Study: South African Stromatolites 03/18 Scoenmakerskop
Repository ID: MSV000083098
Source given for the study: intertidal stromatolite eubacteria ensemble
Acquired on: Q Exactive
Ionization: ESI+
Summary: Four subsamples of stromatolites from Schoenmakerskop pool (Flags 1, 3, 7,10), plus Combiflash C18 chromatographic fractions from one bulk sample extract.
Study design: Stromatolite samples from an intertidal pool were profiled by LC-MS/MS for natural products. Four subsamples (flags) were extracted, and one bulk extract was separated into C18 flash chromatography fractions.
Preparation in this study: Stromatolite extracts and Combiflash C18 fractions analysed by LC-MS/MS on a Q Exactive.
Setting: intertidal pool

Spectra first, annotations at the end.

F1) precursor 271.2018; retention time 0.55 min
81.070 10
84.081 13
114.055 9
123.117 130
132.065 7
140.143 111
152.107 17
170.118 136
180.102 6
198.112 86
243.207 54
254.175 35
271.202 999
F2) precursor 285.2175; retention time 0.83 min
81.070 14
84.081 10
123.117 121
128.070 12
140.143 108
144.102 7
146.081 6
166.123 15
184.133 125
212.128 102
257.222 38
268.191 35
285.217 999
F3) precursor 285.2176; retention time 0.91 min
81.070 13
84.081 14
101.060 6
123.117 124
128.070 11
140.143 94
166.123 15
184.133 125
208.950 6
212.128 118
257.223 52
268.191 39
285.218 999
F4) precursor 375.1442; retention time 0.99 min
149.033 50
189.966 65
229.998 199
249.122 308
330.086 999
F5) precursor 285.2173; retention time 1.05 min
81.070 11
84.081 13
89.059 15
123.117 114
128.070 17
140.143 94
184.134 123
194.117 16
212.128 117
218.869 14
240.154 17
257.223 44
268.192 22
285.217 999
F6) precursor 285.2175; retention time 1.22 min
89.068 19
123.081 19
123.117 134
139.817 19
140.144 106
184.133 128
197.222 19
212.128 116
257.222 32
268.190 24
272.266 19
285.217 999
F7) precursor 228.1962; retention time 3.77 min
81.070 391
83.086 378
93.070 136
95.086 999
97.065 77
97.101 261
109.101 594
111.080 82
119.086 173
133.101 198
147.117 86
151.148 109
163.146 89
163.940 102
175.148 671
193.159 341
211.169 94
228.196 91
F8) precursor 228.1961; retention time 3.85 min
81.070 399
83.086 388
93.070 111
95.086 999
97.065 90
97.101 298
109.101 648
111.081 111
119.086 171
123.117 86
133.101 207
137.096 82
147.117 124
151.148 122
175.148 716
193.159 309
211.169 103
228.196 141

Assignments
F1 (271.2018): Likely formula C14H26N2O3 ([M+H]+, ion C14H27N2O3+). Confidence 0.95.
Ranked candidates for C14H26N2O3 [M+H]+: CC1(C)CC(N(C=O)CCCC(=O)O)CC(C)(C)N1 (in silico) (0.16); CC1(C)CC(NC(=O)CCCC(=O)O)CC(C)(C)N1 (0.05); none of these (0.79)
F2 (285.2175): Ion formula probably C15H29N2O3+. Confidence 0.81.
F3 (285.2176): Ion formula probably C15H29N2O3+. Confidence 0.81.
F4 (375.1442): Unassigned.
F5 (285.2173): Ion formula probably C15H29N2O3+.
F6 (285.2175): Ion formula probably C15H29N2O3+.
F7 (228.1962): Composition C13H26NO2+; not identified further. Confidence 1.00.
F8 (228.1961): Composition C13H26NO2+; not identified further. Likely class: Fatty Acyls. Confidence 1.00.
